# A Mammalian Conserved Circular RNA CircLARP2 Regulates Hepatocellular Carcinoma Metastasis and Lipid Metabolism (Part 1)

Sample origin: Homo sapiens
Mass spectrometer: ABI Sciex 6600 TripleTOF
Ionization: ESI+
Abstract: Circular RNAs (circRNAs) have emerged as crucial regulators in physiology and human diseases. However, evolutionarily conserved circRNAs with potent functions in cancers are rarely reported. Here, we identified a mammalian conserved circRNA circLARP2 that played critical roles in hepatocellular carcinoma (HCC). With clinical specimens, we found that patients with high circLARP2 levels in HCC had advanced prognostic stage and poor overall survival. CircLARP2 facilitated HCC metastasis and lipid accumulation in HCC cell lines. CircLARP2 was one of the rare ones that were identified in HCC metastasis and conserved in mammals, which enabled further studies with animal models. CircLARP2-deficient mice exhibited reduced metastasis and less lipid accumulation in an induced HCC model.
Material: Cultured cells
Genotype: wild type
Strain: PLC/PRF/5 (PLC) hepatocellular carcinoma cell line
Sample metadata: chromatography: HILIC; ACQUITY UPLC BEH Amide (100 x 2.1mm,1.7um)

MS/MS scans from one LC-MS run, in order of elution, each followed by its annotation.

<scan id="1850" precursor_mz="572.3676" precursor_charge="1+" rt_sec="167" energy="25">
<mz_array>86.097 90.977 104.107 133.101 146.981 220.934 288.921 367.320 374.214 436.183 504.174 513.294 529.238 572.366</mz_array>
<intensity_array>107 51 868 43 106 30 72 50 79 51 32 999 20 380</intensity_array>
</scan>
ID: C28H56NNaO7P+; most likely C28H56NO7P as [M+Na]+. No structure assigned.
Fragment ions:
- m/z 572.366 C28H56NNaO7P+ precursor
- m/z 513.294 C25H47NaO7P+ (C3H9N lost)
- m/z 367.320 C23H43O3+
- m/z 146.981 C2H5NaO4P+
- m/z 133.101 C10H13+
- m/z 104.107 C5H14NO+
- m/z 86.097 C5H12N+

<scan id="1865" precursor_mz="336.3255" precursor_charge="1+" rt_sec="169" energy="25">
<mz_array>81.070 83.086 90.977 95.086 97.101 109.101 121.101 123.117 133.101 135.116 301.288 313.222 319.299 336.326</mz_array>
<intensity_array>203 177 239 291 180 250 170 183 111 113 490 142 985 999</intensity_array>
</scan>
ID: The ion is C22H42NO+.
Fragment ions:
- m/z 336.326 C22H42NO+ precursor
- m/z 319.299 C22H39O+ (NH3 lost)
- m/z 135.116 C10H15+
- m/z 133.101 C10H13+
- m/z 123.117 C9H15+
- m/z 121.101 C9H13+
- m/z 109.101 C8H13+
- m/z 97.101 C7H13+
- m/z 95.086 C7H11+
- m/z 83.086 C6H11+
- m/z 81.070 C6H9+

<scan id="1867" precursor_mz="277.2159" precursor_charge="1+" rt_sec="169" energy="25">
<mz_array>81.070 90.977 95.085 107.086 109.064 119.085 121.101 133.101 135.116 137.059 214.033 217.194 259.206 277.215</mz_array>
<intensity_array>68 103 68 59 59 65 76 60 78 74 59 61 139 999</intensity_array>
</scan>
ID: The ion is C18H29O2+.
Fragment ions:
- m/z 277.215 C18H29O2+ precursor
- m/z 259.206 C18H27O+ (H2O lost)
- m/z 137.059 C8H9O2+
- m/z 135.116 C10H15+
- m/z 133.101 C10H13+
- m/z 121.101 C9H13+
- m/z 119.085 C9H11+
- m/z 109.064 C7H9O+
- m/z 107.086 C8H11+
- m/z 95.085 C7H11+
- m/z 81.070 C6H9+

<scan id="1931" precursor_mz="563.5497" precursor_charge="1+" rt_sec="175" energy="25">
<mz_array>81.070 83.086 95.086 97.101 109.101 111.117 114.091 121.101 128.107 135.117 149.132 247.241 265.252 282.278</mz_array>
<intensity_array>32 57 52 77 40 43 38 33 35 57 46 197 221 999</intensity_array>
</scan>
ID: The ion is C36H71N2O2+.
Fragment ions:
- m/z 282.278 C18H36NO+
- m/z 265.252 C18H33O+
- m/z 247.241 C18H31+
- m/z 149.132 C11H17+
- m/z 135.117 C10H15+
- m/z 111.117 C8H15+
- m/z 97.101 C7H13+
- m/z 95.086 C7H11+
- m/z 83.086 C6H11+

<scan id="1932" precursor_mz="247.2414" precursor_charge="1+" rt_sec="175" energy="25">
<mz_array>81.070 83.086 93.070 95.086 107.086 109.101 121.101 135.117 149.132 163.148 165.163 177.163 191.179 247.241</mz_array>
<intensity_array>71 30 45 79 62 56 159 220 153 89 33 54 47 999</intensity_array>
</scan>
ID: The ion is C18H31+. Possibly formed in the source.
Fragment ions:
- m/z 247.241 C18H31+ precursor
- m/z 191.179 C14H23+ (C4H8 lost)
- m/z 177.163 C13H21+ (C5H10 lost)
- m/z 165.163 C12H21+ (C6H10 lost)
- m/z 163.148 C12H19+ (C6H12 lost)
- m/z 149.132 C11H17+ (C7H14 lost)
- m/z 135.117 C10H15+
- m/z 121.101 C9H13+
- m/z 109.101 C8H13+
- m/z 107.086 C8H11+
- m/z 95.086 C7H11+
- m/z 93.070 C7H9+
- m/z 83.086 C6H11+
- m/z 81.070 C6H9+

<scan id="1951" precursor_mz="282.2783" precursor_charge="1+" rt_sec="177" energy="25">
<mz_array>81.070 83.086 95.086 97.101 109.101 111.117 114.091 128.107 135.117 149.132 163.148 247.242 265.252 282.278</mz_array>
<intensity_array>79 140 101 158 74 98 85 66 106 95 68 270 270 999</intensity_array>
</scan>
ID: The ion is C18H36NO+. Likely class: Fatty Acyls.
Fragment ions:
- m/z 282.278 C18H36NO+ precursor
- m/z 265.252 C18H33O+ (NH3 lost)
- m/z 247.242 C18H31+ (H2O + NH3 lost)
- m/z 149.132 C11H17+
- m/z 135.117 C10H15+
- m/z 128.107 C7H14NO+
- m/z 114.091 C6H12NO+
- m/z 111.117 C8H15+
- m/z 109.101 C8H13+
- m/z 97.101 C7H13+
- m/z 95.086 C7H11+
- m/z 83.086 C6H11+
- m/z 81.070 C6H9+

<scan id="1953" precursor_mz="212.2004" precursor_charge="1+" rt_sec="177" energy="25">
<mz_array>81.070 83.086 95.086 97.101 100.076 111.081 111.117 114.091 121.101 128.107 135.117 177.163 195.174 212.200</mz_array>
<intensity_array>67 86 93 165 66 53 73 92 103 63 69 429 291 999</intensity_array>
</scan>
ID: The ion is C13H26NO+.
Fragment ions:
- m/z 212.200 C13H26NO+ precursor
- m/z 195.174 C13H23O+ (NH3 lost)
- m/z 177.163 C13H21+ (H2O + NH3 lost)
- m/z 135.117 C10H15+ (C3H11NO lost)
- m/z 128.107 C7H14NO+ (C6H12 lost)
- m/z 114.091 C6H12NO+ (C7H14 lost)
- m/z 111.117 C8H15+
- m/z 111.081 C7H11O+
- m/z 100.076 C5H10NO+
- m/z 97.101 C7H13+
- m/z 95.086 C7H11+
- m/z 83.086 C6H11+
- m/z 81.070 C6H9+

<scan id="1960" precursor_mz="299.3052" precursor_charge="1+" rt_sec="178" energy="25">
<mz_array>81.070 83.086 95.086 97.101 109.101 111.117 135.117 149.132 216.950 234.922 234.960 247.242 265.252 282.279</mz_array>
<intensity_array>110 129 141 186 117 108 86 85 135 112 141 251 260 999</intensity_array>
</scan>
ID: The ion is C18H39N2O+.
Fragment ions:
- m/z 282.279 C18H36NO+ (NH3 lost)
- m/z 149.132 C11H17+
- m/z 135.117 C10H15+
- m/z 111.117 C8H15+
- m/z 109.101 C8H13+
- m/z 97.101 C7H13+
- m/z 95.086 C7H11+
- m/z 83.086 C6H11+
- m/z 81.070 C6H9+

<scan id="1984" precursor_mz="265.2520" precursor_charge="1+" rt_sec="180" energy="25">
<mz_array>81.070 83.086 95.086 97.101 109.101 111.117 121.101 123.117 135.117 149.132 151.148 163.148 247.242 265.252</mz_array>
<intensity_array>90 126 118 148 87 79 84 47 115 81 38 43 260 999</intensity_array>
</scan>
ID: The ion is C18H33O+. Possibly an in-source product of 1951.
Fragment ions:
- m/z 265.252 C18H33O+ precursor
- m/z 247.242 C18H31+ (H2O lost)
- m/z 163.148 C12H19+
- m/z 151.148 C11H19+
- m/z 149.132 C11H17+
- m/z 135.117 C10H15+
- m/z 123.117 C9H15+
- m/z 121.101 C9H13+
- m/z 111.117 C8H15+
- m/z 109.101 C8H13+
- m/z 97.101 C7H13+
- m/z 95.086 C7H11+
- m/z 83.086 C6H11+
- m/z 81.070 C6H9+

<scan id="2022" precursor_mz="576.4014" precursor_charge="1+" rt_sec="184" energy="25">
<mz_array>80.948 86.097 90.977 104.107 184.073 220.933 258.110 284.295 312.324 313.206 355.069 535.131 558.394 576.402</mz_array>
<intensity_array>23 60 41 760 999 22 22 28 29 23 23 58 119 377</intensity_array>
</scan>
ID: [M+H]+ of LPC 22:2, C30H58NO7P (rule-based lipid annotation). Double-bond position and branching are not determined.
Fragment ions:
- m/z 576.402 C30H59NO7P+ precursor
- m/z 558.394 C30H57NO6P+ (H2O lost)
- m/z 184.073 C5H15NO4P+
- m/z 104.107 C5H14NO+
- m/z 86.097 C5H12N+

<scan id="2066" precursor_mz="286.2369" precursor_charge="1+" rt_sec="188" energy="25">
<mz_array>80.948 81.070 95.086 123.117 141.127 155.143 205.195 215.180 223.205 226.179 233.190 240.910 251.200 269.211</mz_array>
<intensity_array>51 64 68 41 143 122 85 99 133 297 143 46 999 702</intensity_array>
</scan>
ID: The ion is C16H32NO3+.
Fragment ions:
- m/z 269.211 C16H29O3+ (NH3 lost)
- m/z 251.200 C16H27O2+ (H2O + NH3 lost)
- m/z 233.190 C16H25O+ (2 H2O + NH3 lost)
- m/z 226.179 C13H24NO2+ (C3H8O lost)
- m/z 223.205 C15H27O+ (CH5NO2 lost)
- m/z 215.180 C16H23+ (H9NO3 lost)
- m/z 205.195 C15H25+ (CH7NO3 lost)
- m/z 155.143 C10H19O+
- m/z 141.127 C9H17O+
- m/z 123.117 C9H15+
- m/z 95.086 C7H11+
- m/z 81.070 C6H9+

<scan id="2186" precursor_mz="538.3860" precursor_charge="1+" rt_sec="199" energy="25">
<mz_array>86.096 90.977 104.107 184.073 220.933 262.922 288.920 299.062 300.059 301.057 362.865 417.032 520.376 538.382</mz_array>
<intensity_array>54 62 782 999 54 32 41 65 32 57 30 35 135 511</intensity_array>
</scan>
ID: LPC 19:0, C27H56NO7P, [M+H]+; lysophosphatidylcholine by its class-specific fragments. Branching and the place of the chain on the backbone are not determined.
Fragment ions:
- m/z 538.382 C27H57NO7P+ precursor
- m/z 520.376 C27H55NO6P+ (H2O lost)
- m/z 184.073 C5H15NO4P+
- m/z 104.107 C5H14NO+
- m/z 86.096 C5H12N+

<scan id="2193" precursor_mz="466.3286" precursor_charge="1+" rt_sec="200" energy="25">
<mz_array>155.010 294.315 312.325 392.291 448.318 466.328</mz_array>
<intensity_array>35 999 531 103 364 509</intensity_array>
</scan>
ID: C23H49NO6P+; most likely C23H48NO6P as [M+H]+. No structure assigned.
Fragment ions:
- m/z 466.328 C23H49NO6P+ precursor
- m/z 448.318 C23H47NO5P+ (H2O lost)
- m/z 294.315 C20H40N+

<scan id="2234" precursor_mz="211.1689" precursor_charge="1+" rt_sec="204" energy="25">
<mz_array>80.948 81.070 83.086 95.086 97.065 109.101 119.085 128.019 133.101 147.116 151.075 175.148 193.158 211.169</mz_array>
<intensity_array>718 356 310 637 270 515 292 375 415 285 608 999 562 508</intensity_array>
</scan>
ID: The ion is C13H23O2+.
Fragment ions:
- m/z 211.169 C13H23O2+ precursor
- m/z 193.158 C13H21O+ (H2O lost)
- m/z 175.148 C13H19+ (2 H2O lost)
- m/z 147.116 C11H15+ (C2H8O2 lost)
- m/z 133.101 C10H13+ (C3H10O2 lost)
- m/z 109.101 C8H13+
- m/z 97.065 C6H9O+
- m/z 95.086 C7H11+
- m/z 83.086 C6H11+
- m/z 81.070 C6H9+

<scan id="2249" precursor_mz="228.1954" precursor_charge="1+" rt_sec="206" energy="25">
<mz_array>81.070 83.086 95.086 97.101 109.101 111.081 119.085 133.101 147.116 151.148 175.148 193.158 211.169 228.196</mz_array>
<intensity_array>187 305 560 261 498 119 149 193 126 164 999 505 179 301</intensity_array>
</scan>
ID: The ion is C13H26NO2+.
Fragment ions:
- m/z 228.196 C13H26NO2+ precursor
- m/z 211.169 C13H23O2+ (NH3 lost)
- m/z 193.158 C13H21O+ (H2O + NH3 lost)
- m/z 175.148 C13H19+ (2 H2O + NH3 lost)
- m/z 151.148 C11H19+ (C2H7NO2 lost)
- m/z 147.116 C11H15+ (C2H11NO2 lost)
- m/z 133.101 C10H13+ (C3H13NO2 lost)
- m/z 119.085 C9H11+
- m/z 111.081 C7H11O+
- m/z 109.101 C8H13+
- m/z 97.101 C7H13+
- m/z 95.086 C7H11+
- m/z 83.086 C6H11+
- m/z 81.070 C6H9+

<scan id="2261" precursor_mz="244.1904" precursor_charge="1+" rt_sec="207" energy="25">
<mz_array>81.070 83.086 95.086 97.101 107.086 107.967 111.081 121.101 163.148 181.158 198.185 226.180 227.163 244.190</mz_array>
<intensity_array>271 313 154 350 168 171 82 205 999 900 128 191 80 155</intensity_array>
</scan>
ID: The ion is C13H26NO3+.
Fragment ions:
- m/z 244.190 C13H26NO3+ precursor
- m/z 226.180 C13H24NO2+ (H2O lost)
- m/z 198.185 C12H24NO+ (CH2O2 lost)
- m/z 181.158 C12H21O+ (CH5NO2 lost)
- m/z 163.148 C12H19+ (CH7NO3 lost)
- m/z 121.101 C9H13+
- m/z 111.081 C7H11O+
- m/z 107.086 C8H11+
- m/z 97.101 C7H13+
- m/z 95.086 C7H11+
- m/z 83.086 C6H11+
- m/z 81.070 C6H9+

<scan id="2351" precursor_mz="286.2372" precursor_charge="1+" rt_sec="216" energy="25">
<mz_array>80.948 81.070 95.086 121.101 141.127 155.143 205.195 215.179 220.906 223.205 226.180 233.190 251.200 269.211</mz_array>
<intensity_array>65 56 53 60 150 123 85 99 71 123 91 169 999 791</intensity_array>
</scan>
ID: C16H32NO3+; most likely C16H28O3 as [M+NH4]+. No structure assigned.
Fragment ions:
- m/z 269.211 C16H29O3+ (NH3 lost)
- m/z 251.200 C16H27O2+ (H2O + NH3 lost)
- m/z 233.190 C16H25O+ (2 H2O + NH3 lost)
- m/z 226.180 C13H24NO2+ (C3H8O lost)
- m/z 223.205 C15H27O+ (CH5NO2 lost)
- m/z 215.179 C16H23+ (H9NO3 lost)
- m/z 205.195 C15H25+ (CH7NO3 lost)
- m/z 155.143 C10H19O+
- m/z 141.127 C9H17O+
- m/z 121.101 C9H13+
- m/z 95.086 C7H11+
- m/z 81.070 C6H9+

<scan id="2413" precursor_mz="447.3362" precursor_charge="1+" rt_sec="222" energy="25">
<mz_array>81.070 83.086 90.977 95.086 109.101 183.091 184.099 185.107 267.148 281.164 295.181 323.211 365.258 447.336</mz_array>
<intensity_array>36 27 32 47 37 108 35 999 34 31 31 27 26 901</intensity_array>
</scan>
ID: C30H43N2O+; most likely C30H42N2O as [M+H]+. No structure assigned.
Fragment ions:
- m/z 447.336 C30H43N2O+ precursor
- m/z 185.107 C12H13N2+
- m/z 183.091 C12H11N2+
- m/z 95.086 C7H11+

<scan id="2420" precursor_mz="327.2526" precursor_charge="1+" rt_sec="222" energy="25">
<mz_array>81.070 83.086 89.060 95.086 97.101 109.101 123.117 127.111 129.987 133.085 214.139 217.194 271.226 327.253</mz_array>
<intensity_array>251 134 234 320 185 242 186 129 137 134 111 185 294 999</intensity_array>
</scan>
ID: The ion is C19H35O4+.
Fragment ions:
- m/z 327.253 C19H35O4+ precursor
- m/z 127.111 C8H15O+
- m/z 123.117 C9H15+
- m/z 109.101 C8H13+
- m/z 97.101 C7H13+
- m/z 95.086 C7H11+
- m/z 83.086 C6H11+
- m/z 81.070 C6H9+

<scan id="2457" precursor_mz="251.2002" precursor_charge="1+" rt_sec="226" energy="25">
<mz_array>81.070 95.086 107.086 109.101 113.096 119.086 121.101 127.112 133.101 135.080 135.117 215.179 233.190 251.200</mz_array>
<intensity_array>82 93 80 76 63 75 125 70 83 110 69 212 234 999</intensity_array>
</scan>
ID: The ion is C16H27O2+.
Fragment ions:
- m/z 251.200 C16H27O2+ precursor
- m/z 233.190 C16H25O+ (H2O lost)
- m/z 215.179 C16H23+ (2 H2O lost)
- m/z 135.117 C10H15+
- m/z 135.080 C9H11O+
- m/z 133.101 C10H13+
- m/z 127.112 C8H15O+
- m/z 121.101 C9H13+
- m/z 119.086 C9H11+
- m/z 113.096 C7H13O+
- m/z 109.101 C8H13+
- m/z 107.086 C8H11+
- m/z 95.086 C7H11+
- m/z 81.070 C6H9+

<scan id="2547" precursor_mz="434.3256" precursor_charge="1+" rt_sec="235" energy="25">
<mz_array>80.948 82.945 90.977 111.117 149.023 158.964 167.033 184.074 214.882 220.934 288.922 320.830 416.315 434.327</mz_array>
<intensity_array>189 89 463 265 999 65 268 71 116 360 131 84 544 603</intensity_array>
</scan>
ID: The ion is C26H44NO4+.
Fragment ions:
- m/z 434.327 C26H44NO4+ precursor
- m/z 416.315 C26H42NO3+ (H2O lost)
- m/z 167.033 C8H7O4+
- m/z 149.023 C8H5O3+
- m/z 111.117 C8H15+

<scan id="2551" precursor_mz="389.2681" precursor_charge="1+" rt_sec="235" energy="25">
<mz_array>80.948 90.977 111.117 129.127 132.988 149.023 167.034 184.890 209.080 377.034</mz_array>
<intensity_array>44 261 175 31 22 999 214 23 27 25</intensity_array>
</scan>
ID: The ion is C24H37O4+.
Fragment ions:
- m/z 167.034 C8H7O4+
- m/z 149.023 C8H5O3+
- m/z 111.117 C8H15+
Candidates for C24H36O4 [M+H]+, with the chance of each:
- 2-O-(2-cyclohexylethyl) 1-O-octyl benzene-1,2-dicarboxylate, CCCCCCCCOC(=O)c1ccccc1C(=O)OCCC1CCCCC1, p=6%
- 2-O-(2-ethylcyclohexyl) 1-O-octyl benzene-1,2-dicarboxylate, CCCCCCCCOC(=O)c1ccccc1C(=O)OC1CCCCC1CC, p=6%
- CCCCC(CC)COC(=O)c1ccccc1C(=O)OCCC1CCCCC1, p=6%
- something else, p=82%

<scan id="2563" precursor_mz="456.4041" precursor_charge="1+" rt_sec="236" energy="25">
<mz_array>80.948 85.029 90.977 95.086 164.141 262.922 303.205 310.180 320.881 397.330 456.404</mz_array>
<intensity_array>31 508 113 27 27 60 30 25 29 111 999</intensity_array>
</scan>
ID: The ion is C27H54NO4+.
Fragment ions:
- m/z 456.404 C27H54NO4+ precursor
- m/z 95.086 C7H11+
- m/z 85.029 C4H5O2+

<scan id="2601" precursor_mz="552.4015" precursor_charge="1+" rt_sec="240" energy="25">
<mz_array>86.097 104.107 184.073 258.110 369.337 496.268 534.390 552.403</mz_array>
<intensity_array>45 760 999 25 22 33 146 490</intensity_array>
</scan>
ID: Lipid: LPC 20:0 (C28H58NO7P, [M+H]+).
Fragment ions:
- m/z 552.403 C28H59NO7P+ precursor
- m/z 184.073 C5H15NO4P+
- m/z 104.107 C5H14NO+
- m/z 86.097 C5H12N+

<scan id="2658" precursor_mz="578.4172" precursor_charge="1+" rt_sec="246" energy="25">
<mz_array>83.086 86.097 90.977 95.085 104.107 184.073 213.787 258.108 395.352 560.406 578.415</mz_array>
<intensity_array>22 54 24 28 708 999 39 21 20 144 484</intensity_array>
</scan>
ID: Lipid: LPC 22:1 (C30H60NO7P, [M+H]+).
Fragment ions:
- m/z 578.415 C30H61NO7P+ precursor
- m/z 560.406 C30H59NO6P+ (H2O lost)
- m/z 184.073 C5H15NO4P+
- m/z 104.107 C5H14NO+
- m/z 86.097 C5H12N+

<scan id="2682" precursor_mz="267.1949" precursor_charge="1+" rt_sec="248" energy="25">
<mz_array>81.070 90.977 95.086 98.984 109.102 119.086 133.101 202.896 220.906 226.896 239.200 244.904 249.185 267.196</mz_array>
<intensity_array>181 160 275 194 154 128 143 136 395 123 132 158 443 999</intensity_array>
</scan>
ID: The ion is C16H27O3+.
Fragment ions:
- m/z 267.196 C16H27O3+ precursor
- m/z 249.185 C16H25O2+ (H2O lost)
- m/z 133.101 C10H13+
- m/z 119.086 C9H11+
- m/z 109.102 C8H13+
- m/z 95.086 C7H11+
- m/z 81.070 C6H9+

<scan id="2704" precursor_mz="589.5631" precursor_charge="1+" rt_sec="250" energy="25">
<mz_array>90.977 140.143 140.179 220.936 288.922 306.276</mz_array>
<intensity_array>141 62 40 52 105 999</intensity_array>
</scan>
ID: The ion is C36H74N2NaO2+. This ion alone may not settle the call.
Fragment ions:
- m/z 306.276 C18H37NNaO+
- m/z 140.143 C9H18N+

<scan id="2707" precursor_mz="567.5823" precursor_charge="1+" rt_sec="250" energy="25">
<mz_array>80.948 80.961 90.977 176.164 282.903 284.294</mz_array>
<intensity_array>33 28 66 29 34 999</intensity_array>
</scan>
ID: The ion is C36H75N2O2+.
Fragment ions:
- m/z 284.294 C18H38NO+

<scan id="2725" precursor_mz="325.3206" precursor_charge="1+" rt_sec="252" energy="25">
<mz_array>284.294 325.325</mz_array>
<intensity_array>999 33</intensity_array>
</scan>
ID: The ion is C20H41N2O+.
Fragment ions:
- m/z 325.325 C20H41N2O+ precursor
- m/z 284.294 C18H38NO+ (C2H3N lost)

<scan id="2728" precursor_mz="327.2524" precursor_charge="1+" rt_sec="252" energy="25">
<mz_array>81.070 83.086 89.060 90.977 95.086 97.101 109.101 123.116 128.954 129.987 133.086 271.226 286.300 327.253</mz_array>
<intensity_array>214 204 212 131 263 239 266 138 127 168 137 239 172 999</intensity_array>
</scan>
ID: The ion is C19H35O4+.
Fragment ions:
- m/z 327.253 C19H35O4+ precursor
- m/z 123.116 C9H15+
- m/z 109.101 C8H13+
- m/z 97.101 C7H13+
- m/z 95.086 C7H11+
- m/z 83.086 C6H11+
- m/z 81.070 C6H9+

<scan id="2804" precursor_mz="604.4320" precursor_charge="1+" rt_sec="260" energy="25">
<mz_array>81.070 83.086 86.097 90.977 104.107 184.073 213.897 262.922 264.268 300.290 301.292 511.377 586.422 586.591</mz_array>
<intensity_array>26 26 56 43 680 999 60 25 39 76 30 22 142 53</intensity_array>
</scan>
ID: Level 3: LPC 24:2 | C32H62NO7P | [M+H]+.
Fragment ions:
- m/z 586.422 C32H61NO6P+ (H2O lost)
- m/z 300.290 C18H38NO2+
- m/z 184.073 C5H15NO4P+
- m/z 104.107 C5H14NO+
- m/z 86.097 C5H12N+

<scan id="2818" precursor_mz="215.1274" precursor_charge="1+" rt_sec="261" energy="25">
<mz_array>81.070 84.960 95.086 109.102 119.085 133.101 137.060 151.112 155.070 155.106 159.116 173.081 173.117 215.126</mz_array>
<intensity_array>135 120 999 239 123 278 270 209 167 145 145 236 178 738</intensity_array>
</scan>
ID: C11H19O4+; most likely C11H18O4 as [M+H]+. No structure assigned.
Fragment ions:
- m/z 215.126 C11H19O4+ precursor
- m/z 173.117 C9H17O3+ (C2H2O lost)
- m/z 173.081 C8H13O4+ (C3H6 lost)
- m/z 155.106 C9H15O2+ (C2H4O2 lost)
- m/z 155.070 C8H11O3+ (C3H8O lost)
- m/z 151.112 C10H15O+ (CH2O2 + H2O lost)
- m/z 137.060 C8H9O2+ (C3H10O2 lost)
- m/z 133.101 C10H13+ (CH6O4 lost)
- m/z 119.085 C9H11+ (C2H8O4 lost)
- m/z 109.102 C8H13+
- m/z 95.086 C7H11+
- m/z 81.070 C6H9+

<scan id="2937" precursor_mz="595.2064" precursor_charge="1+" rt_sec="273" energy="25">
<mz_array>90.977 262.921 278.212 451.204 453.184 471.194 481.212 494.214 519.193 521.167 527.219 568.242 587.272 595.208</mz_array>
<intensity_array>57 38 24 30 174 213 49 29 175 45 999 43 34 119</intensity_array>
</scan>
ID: Precursor ion composition C32H33F2N2O5S+; no structure assigned.
Fragment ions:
- m/z 595.208 C32H33F2N2O5S+ precursor
- m/z 519.193 C30H29F2N2O2S+ (C2H4O3 lost)
